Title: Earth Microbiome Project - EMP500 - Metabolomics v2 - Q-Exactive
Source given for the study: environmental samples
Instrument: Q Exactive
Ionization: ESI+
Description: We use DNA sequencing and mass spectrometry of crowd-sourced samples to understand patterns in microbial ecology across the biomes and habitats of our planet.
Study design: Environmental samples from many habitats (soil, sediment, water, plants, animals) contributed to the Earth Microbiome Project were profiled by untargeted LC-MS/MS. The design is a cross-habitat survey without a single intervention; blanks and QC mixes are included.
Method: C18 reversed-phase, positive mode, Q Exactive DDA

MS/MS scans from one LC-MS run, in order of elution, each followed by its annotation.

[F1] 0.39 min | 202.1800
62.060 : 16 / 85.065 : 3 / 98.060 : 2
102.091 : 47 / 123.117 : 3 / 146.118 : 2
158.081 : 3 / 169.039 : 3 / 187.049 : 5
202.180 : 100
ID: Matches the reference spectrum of 4-Hydroxy-1-(2-hydroxyethyl)-2,2,6,6-tetramethylpiperidine. Formula C11H23NO2, ion [M+H]+, structure CC1(C)CC(O)CC(C)(C)N1CCO. Regioisomers cannot be ruled out by MS2.
Assigned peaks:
62.060 = C2H8NO+
85.065 = C5H9O+
102.091 = C5H12NO+
123.117 = C9H15+
146.118 = C7H16NO2+
202.180 = precursor

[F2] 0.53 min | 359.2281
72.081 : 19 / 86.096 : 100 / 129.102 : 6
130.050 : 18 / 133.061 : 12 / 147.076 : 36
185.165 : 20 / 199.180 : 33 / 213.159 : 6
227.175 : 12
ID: Likely formula C16H30N4O5 ([M+H]+, ion C16H31N4O5+). Likely class: Polypeptides. Confidence 0.95.
Assigned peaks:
72.081 = C4H10N+
86.096 = C5H12N+
129.102 = C6H13N2O+
130.050 = C5H8NO3+
133.061 = C4H9N2O3+
147.076 = C5H11N2O3+
185.165 = C10H21N2O+
199.180 = C11H23N2O+
213.159 = C11H21N2O2+
227.175 = C12H23N2O2+

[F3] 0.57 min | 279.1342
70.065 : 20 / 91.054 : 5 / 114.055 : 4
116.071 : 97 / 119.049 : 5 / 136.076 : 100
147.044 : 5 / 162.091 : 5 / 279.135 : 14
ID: Level 2: tyrosyl-proline | C14H18N2O4 | [M+H]+ | NC(Cc1ccc(O)cc1)C(=O)N1CCCC1C(=O)O A positional isomer or stereoisomer could give the same spectrum.
Assigned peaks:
70.065 = C4H8N+ pyrrolinium (proline/pyrrolidine immonium)
91.054 = C7H7+ benzyl/tropylium
114.055 = C5H8NO2+
116.071 = C5H10NO2+
119.049 = C8H7O+
136.076 = C8H10NO+ tyrosine immonium
147.044 = C9H7O2+
279.135 = precursor

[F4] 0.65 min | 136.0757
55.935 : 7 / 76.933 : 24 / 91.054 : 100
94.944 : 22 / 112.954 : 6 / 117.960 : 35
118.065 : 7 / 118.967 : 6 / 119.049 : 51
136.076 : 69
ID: Ion formula C8H10NO+; adduct and structure open. Confidence 1.00.
Assigned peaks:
91.054 = C7H7+
118.065 = C8H8N+
119.049 = C8H7O+
136.076 = precursor

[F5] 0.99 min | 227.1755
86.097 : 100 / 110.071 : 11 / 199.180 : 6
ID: Ion formula C12H23N2O2+; adduct and structure open. Confidence 0.99.
Assigned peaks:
86.097 = C5H12N+
199.180 = C11H23N2O+

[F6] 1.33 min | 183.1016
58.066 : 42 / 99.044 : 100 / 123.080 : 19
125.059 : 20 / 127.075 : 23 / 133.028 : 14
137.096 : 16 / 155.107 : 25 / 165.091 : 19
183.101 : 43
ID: Ion formula C10H15O3+; adduct and structure open. Confidence 1.00.
Assigned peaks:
99.044 = C5H7O2+
123.080 = C8H11O+
125.059 = C7H9O2+
127.075 = C7H11O2+
137.096 = C9H13O+
155.107 = C9H15O2+
165.091 = C10H13O2+
183.101 = precursor

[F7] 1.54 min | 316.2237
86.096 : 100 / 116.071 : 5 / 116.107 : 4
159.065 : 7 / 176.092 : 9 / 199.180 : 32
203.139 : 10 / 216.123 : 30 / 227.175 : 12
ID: Likely formula C15H29N3O4 ([M+H]+, ion C15H30N3O4+). Likely class: Polypeptides. Confidence 0.96.
Structure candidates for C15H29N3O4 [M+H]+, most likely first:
8% Ile-Ile-Ala, CCC(C)C(N)C(=O)NC(C(=O)NC(C)C(=O)O)C(C)CC
6% Leu-Leu-Ala, CC(C)CC(N)C(=O)NC(CC(C)C)C(=O)NC(C)C(=O)O
6% Ile-Leu-Ala, CCC(C)C(N)C(=O)NC(CC(C)C)C(=O)NC(C)C(=O)O
5% Leu-Ile-Ala, CCC(C)C(NC(=O)C(N)CC(C)C)C(=O)NC(C)C(=O)O
75% not listed
Assigned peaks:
86.096 = C5H12N+
116.071 = C5H10NO2+
116.107 = C6H14NO+
159.065 = C7H11O4+
176.092 = C7H14NO4+
199.180 = C11H23N2O+
203.139 = C9H19N2O3+
216.123 = C10H18NO4+
227.175 = C12H23N2O2+

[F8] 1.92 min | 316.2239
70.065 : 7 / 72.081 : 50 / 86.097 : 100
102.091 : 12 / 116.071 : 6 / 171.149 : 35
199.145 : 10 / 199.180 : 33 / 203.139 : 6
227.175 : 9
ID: Likely formula C15H29N3O4 ([M+H]+, ion C15H30N3O4+). Confidence 0.97.
Assigned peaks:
70.065 = C4H8N+
72.081 = C4H10N+
86.097 = C5H12N+
102.091 = C5H12NO+
116.071 = C5H10NO2+
171.149 = C9H19N2O+
199.145 = C10H19N2O2+
199.180 = C11H23N2O+
203.139 = C9H19N2O3+
227.175 = C12H23N2O2+

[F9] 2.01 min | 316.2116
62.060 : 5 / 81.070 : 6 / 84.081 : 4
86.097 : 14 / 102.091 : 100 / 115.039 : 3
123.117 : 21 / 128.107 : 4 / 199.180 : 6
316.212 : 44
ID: Likely formula C16H29NO5 ([M+H]+, ion C16H30NO5+). Confidence 0.97.
Structure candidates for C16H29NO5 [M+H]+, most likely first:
10% COC(=O)CCC(=O)OCCN1C(C)(C)CC(O)CC1(C)C
4% CC1(C)CC(OC(=O)CCCC(=O)O)CC(C)(C)N1CCO (in silico)
4% COC(=O)CCC(=O)OC1CC(C)(C)N(CCO)C(C)(C)C1 (in silico)
82% not listed
Assigned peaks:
62.060 = C2H8NO+
81.070 = C6H9+
86.097 = C5H12N+
102.091 = C5H12NO+
123.117 = C9H15+
316.212 = precursor

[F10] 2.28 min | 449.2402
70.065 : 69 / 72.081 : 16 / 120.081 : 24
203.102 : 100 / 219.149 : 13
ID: Likely formula C22H32N4O6 ([M+H]+, ion C22H33N4O6+). Confidence 0.99.
Structure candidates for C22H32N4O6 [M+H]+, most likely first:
21% CC(C)C(N)C(=O)NC(Cc1ccccc1)C(=O)N1CCCC1C(=O)NC(CO)C(=O)O (in silico)
79% not listed
Assigned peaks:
70.065 = C4H8N+
72.081 = C4H10N+
120.081 = C8H10N+
203.102 = C8H15N2O4+
219.149 = C13H19N2O+

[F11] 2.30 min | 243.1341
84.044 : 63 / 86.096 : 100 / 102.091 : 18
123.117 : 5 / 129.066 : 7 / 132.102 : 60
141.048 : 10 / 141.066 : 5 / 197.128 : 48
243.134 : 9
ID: Ion formula C11H19N2O4+; adduct and structure open. Confidence 1.00.
Structure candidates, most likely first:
22% Pyroglutamylleucine, CC(C)CC(NC(=O)C1CCC(=O)N1)C(=O)O as [M+H]+
11% CC(C)CC1NC(=O)C(CCC(=O)O)NC1=O as [M+H]+
6% Glu-Leu, CC(C)CC(NC(=O)C(N)CCC(=O)O)C(=O)O as [M+H-H2O]+
4% PyroglutamylIsoleucine, CCC(C)C(NC(=O)C1CCC(=O)N1)C(=O)O as [M+H]+
57% not listed
Assigned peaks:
84.044 = C4H6NO+
86.096 = C5H12N+
102.091 = C5H12NO+
123.117 = C9H15+
129.066 = C5H9N2O2+
132.102 = C6H14NO2+
141.066 = C6H9N2O2+
197.128 = C10H17N2O2+
243.134 = precursor

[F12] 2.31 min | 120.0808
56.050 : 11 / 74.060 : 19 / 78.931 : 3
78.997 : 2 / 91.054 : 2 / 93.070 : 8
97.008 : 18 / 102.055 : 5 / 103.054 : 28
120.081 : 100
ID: Ion formula C8H10N+; adduct and structure open. Possibly formed in the source. Confidence 1.00.
Assigned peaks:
56.050 = C3H6N+
91.054 = C7H7+
93.070 = C7H9+
103.054 = C8H7+
120.081 = precursor

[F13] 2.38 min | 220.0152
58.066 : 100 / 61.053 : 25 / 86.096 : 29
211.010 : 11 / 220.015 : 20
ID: Unassigned.

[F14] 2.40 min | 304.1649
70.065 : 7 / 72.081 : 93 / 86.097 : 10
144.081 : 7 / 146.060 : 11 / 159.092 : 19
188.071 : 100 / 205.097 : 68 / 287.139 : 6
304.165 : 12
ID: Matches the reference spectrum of Val-trp. Formula C16H21N3O3, ion [M+H]+, structure O=C(NC(Cc1c[nH]c2ccccc12)C(=O)O)C(N)C(C)C.
Assigned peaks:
70.065 = C4H8N+
72.081 = C4H10N+ valine immonium
86.097 = C5H12N+
144.081 = C10H10N+
146.060 = C9H8NO+
159.092 = C10H11N2+ tryptophan immonium
188.071 = C11H10NO2+
205.097 = C11H13N2O2+
287.139 = C16H19N2O3+
304.165 = precursor

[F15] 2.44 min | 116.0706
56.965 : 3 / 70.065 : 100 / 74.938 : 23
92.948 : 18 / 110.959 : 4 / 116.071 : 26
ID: Ion formula C5H10NO2+; adduct and structure open. Possibly formed in the source. Confidence 0.99.
Assigned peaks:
70.065 = C4H8N+
116.071 = precursor

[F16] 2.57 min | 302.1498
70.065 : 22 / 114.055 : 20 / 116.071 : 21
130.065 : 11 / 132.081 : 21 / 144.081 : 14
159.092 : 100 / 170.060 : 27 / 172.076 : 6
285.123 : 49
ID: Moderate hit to trp-pro, C(=O)(C(N)Cc1c[nH]c2ccccc12)N1CCCC1C(=O)O; C16H19N3O3 as [M+H]+. The formula is firmer than the structure.
Assigned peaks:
132.081 = C9H10N+
144.081 = C10H10N+
159.092 = C10H11N2+
170.060 = C11H8NO+
285.123 = C16H17N2O3+

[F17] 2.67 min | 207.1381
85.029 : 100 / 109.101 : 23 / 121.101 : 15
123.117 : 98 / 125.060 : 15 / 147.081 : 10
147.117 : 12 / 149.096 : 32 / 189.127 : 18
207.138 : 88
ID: Ion formula C13H19O2+; adduct and structure open. Confidence 0.99.
Assigned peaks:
85.029 = C4H5O2+
109.101 = C8H13+
121.101 = C9H13+
123.117 = C9H15+
125.060 = C7H9O2+
147.081 = C10H11O+
147.117 = C11H15+
149.096 = C10H13O+
189.127 = C13H17O+
207.138 = precursor

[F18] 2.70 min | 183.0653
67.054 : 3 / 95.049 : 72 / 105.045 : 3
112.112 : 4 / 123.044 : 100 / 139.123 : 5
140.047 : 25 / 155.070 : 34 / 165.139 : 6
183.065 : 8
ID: Syringaldehyde, C9H10O4, [M+H]+, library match (level 2). SMILES Oc1c(OC)cc(C=O)cc1OC Regioisomers cannot be ruled out by MS2.
Assigned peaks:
67.054 = C5H7+
95.049 = C6H7O+
123.044 = C7H7O2+
140.047 = C7H8O3+•
155.070 = C8H11O3+
183.065 = precursor

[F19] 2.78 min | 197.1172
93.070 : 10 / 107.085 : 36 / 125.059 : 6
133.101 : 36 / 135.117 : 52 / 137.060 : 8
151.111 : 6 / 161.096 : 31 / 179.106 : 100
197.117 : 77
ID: [M+H]+, C11H16O3, CC1(C)CC(O)CC2(C)OC(=O)C=C12, Loliolide [level 2].
Assigned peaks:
93.070 = C7H9+
107.085 = C8H11+
133.101 = C10H13+
135.117 = C10H15+
137.060 = C8H9O2+
151.111 = C10H15O+
161.096 = C11H13O+
179.106 = C11H15O2+
197.117 = precursor

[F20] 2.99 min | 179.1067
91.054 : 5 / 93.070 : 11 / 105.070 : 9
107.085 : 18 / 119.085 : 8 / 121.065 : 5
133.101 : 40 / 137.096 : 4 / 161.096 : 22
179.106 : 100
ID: Likely formula C11H14O2 ([M+H]+, ion C11H15O2+). Confidence 0.77.
Structure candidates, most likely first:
19% Loliolide, CC1(C)CC(O)CC2(C)OC(=O)C=C12 as [M+H-H2O]+
4% 4a,7-dimethyl-6,8a-dihydro-5H-chromen-2-one, CC1=CC2OC(=O)C=CC2(C)CC1 as [M+H]+
77% not listed
Assigned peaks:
91.054 = C7H7+
93.070 = C7H9+
105.070 = C8H9+
107.085 = C8H11+
119.085 = C9H11+
121.065 = C8H9O+
133.101 = C10H13+
137.096 = C9H13O+
161.096 = C11H13O+
179.106 = precursor

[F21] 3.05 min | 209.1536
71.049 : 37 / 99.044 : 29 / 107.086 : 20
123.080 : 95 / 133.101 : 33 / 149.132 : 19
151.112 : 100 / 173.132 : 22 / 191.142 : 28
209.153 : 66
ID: Ion formula C13H21O2+; adduct and structure open. Confidence 1.00.
Assigned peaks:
71.049 = C4H7O+
99.044 = C5H7O2+
107.086 = C8H11+
123.080 = C8H11O+
133.101 = C10H13+
149.132 = C11H17+
151.112 = C10H15O+
173.132 = C13H17+
191.142 = C13H19O+
209.153 = precursor

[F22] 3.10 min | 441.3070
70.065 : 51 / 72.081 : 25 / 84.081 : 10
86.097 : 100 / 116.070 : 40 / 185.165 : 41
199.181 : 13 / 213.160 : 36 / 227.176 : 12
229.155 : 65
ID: Likely formula C22H40N4O5 ([M+H]+, ion C22H41N4O5+). Confidence 0.98.
Assigned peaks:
70.065 = C4H8N+
72.081 = C4H10N+
84.081 = C5H10N+
86.097 = C5H12N+
116.070 = C5H10NO2+
185.165 = C10H21N2O+
199.181 = C11H23N2O+
213.160 = C11H21N2O2+
227.176 = C12H23N2O2+
229.155 = C11H21N2O3+

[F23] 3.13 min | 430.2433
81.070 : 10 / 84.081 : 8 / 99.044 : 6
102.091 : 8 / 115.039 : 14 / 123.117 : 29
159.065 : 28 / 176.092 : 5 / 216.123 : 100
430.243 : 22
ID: Ion formula C21H36NO8+; adduct and structure open. Confidence 0.99.
Assigned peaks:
81.070 = C6H9+
84.081 = C5H10N+
99.044 = C5H7O2+
102.091 = C5H12NO+
115.039 = C5H7O3+
123.117 = C9H15+
159.065 = C7H11O4+
176.092 = C7H14NO4+
216.123 = C10H18NO4+
430.243 = precursor

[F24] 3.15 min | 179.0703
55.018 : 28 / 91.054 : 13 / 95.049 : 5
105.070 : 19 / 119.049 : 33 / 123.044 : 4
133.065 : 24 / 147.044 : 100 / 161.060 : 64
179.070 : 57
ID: C10H10O3, seen as [M+H]+. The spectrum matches Coniferyl aldehyde, COc1cc(C=CC=O)ccc1O (MSI level 2).
Assigned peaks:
55.018 = C3H3O+
91.054 = C7H7+ benzyl/tropylium
95.049 = C6H7O+
105.070 = C8H9+
119.049 = C8H7O+
123.044 = C7H7O2+
133.065 = C9H9O+
147.044 = C9H7O2+ coumaroyl acylium
161.060 = C10H9O2+
179.070 = precursor

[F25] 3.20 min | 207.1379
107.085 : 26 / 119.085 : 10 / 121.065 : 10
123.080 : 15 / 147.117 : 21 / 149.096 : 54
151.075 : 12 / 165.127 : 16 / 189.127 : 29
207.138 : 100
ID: Likely formula C13H18O2 ([M+H]+, ion C13H19O2+). Confidence 0.79.
Structure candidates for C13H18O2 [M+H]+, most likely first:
7% 4-Oxo-b-ionone, CC(=O)C=CC1=C(C)C(=O)CCC1(C)C
6% CC1=CCC2(O1)C(C)=CC(=O)CC2(C)C
5% 3,5,5-trimethyl-4-[(E)-3-oxobut-1-enyl]cyclohex-3-en-1-one, CC(=O)C=CC1=C(C)CC(=O)CC1(C)C
82% not listed
Assigned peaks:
107.085 = C8H11+
119.085 = C9H11+
121.065 = C8H9O+
123.080 = C8H11O+
147.117 = C11H15+
149.096 = C10H13O+
151.075 = C9H11O2+
165.127 = C11H17O+
189.127 = C13H17O+
207.138 = precursor

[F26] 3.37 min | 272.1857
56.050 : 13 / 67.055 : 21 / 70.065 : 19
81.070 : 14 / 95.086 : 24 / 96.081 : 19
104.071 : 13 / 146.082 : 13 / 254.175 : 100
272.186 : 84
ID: Ion formula C14H26NO4+; adduct and structure open. Confidence 1.00.
Assigned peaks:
56.050 = C3H6N+
67.055 = C5H7+
70.065 = C4H8N+
81.070 = C6H9+
95.086 = C7H11+
96.081 = C6H10N+
104.071 = C4H10NO2+
146.082 = C6H12NO3+
254.175 = C14H24NO3+
272.186 = precursor

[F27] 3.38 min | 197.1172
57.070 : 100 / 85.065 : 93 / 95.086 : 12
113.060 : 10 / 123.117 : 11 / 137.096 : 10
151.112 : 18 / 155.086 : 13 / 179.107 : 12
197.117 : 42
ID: Ion formula C11H17O3+; adduct and structure open. Confidence 1.00.
Assigned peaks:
57.070 = C4H9+
85.065 = C5H9O+
95.086 = C7H11+
113.060 = C6H9O2+
123.117 = C9H15+
137.096 = C9H13O+
151.112 = C10H15O+
179.107 = C11H15O2+
197.117 = precursor

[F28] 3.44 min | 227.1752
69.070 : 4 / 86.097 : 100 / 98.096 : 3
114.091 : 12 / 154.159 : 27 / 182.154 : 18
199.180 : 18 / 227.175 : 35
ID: Ion formula C12H23N2O2+; adduct and structure open. Likely class: Carboxylic acids and derivatives. Confidence 1.00.
Assigned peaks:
69.070 = C5H9+
86.097 = C5H12N+
114.091 = C6H12NO+
154.159 = C10H20N+
182.154 = C11H20NO+
199.180 = C11H23N2O+
227.175 = precursor

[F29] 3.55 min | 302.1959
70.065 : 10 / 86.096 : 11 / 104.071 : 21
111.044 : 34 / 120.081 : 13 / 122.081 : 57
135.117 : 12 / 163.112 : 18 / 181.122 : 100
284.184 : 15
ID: Tentative composition C15H28NO5+. Confidence 0.70.
Assigned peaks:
70.065 = C4H8N+
86.096 = C5H12N+
104.071 = C4H10NO2+
111.044 = C6H7O2+
120.081 = C8H10N+
122.081 = C4H12NO3+
135.117 = C10H15+
163.112 = C11H15O+
181.122 = C11H17O2+

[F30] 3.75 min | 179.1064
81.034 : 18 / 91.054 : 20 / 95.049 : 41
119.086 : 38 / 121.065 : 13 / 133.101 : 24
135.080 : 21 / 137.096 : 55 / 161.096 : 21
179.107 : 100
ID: Ion formula C11H15O2+; adduct and structure open. Confidence 1.00.
Assigned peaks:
81.034 = C5H5O+
91.054 = C7H7+
95.049 = C6H7O+
119.086 = C9H11+
121.065 = C8H9O+
133.101 = C10H13+
135.080 = C9H11O+
137.096 = C9H13O+
161.096 = C11H13O+
179.107 = precursor

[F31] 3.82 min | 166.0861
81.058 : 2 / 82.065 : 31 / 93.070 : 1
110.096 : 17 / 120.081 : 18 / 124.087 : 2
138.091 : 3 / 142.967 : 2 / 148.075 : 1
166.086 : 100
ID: Ion formula C9H12NO2+; adduct and structure open. Confidence 1.00.
Assigned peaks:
82.065 = C5H8N+
93.070 = C7H9+
110.096 = C7H12N+
120.081 = C8H10N+
138.091 = C8H12NO+
148.075 = C9H10NO+
166.086 = precursor

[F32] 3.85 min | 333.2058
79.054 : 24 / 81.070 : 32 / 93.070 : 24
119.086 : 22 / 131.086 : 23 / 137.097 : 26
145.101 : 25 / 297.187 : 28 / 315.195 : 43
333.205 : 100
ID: Ion formula C20H29O4+; adduct and structure open. Confidence 1.00.
Assigned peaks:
79.054 = C6H7+
81.070 = C6H9+
93.070 = C7H9+
119.086 = C9H11+
131.086 = C10H11+
137.097 = C9H13O+
145.101 = C11H13+
315.195 = C20H27O3+
333.205 = precursor

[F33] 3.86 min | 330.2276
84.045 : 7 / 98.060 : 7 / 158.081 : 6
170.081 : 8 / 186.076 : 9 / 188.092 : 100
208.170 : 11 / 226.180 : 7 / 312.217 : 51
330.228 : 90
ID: Ion formula C17H32NO5+; adduct and structure open. Confidence 0.99.
Assigned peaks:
84.045 = C4H6NO+
98.060 = C5H8NO+
158.081 = C7H12NO3+
170.081 = C8H12NO3+
186.076 = C8H12NO4+
188.092 = C8H14NO4+
208.170 = C13H22NO+
226.180 = C13H24NO2+
312.217 = C17H30NO4+
330.228 = precursor

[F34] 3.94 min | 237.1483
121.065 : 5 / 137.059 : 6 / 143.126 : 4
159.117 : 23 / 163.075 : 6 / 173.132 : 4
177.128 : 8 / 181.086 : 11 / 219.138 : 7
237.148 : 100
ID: Ion formula C14H21O3+; adduct and structure open. Confidence 1.00.
Assigned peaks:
121.065 = C8H9O+
159.117 = C12H15+
163.075 = C10H11O2+
173.132 = C13H17+
177.128 = C12H17O+
181.086 = C10H13O3+
219.138 = C14H19O2+
237.148 = precursor

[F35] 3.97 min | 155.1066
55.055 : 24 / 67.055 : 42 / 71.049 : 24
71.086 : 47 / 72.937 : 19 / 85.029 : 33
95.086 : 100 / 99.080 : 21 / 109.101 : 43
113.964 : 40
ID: Ion formula C9H15O2+; adduct and structure open. Confidence 1.00.
Structure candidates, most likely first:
10% 5-pentyl-3H-furan-2-one, CCCCCC1=CCC(=O)O1 as [M+H]+
6% 4-oxononanoic acid, CCCCCC(=O)CCC(=O)O as [M+H-H2O]+
84% not listed
Assigned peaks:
55.055 = C4H7+
67.055 = C5H7+
71.049 = C4H7O+
71.086 = C5H11+
85.029 = C4H5O2+
95.086 = C7H11+
99.080 = C6H11O+
109.101 = C8H13+

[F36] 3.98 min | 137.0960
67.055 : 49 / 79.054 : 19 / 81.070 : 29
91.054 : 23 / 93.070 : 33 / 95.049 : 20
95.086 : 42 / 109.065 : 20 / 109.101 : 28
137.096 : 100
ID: Ion formula C9H13O+; adduct and structure open. Confidence 1.00.
Assigned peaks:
67.055 = C5H7+
79.054 = C6H7+
81.070 = C6H9+
91.054 = C7H7+
93.070 = C7H9+
95.049 = C6H7O+
95.086 = C7H11+
109.065 = C7H9O+
109.101 = C8H13+
137.096 = precursor

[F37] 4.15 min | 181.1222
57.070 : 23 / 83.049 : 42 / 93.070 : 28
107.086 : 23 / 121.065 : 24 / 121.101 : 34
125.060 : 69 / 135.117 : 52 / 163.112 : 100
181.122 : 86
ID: Ion formula C11H17O2+; adduct and structure open. Confidence 1.00.
Assigned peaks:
57.070 = C4H9+
83.049 = C5H7O+
93.070 = C7H9+
107.086 = C8H11+
121.065 = C8H9O+
121.101 = C9H13+
125.060 = C7H9O2+
135.117 = C10H15+
163.112 = C11H15O+
181.122 = precursor

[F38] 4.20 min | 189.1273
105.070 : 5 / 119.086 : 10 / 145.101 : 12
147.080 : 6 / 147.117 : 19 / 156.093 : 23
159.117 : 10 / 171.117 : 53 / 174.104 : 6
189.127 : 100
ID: Ion formula C13H17O+; adduct and structure open. Confidence 1.00.
Assigned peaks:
105.070 = C8H9+
119.086 = C9H11+
145.101 = C11H13+
147.080 = C10H11O+
147.117 = C11H15+
156.093 = C12H12+•
159.117 = C12H15+
171.117 = C13H15+
174.104 = C12H14O+•
189.127 = precursor
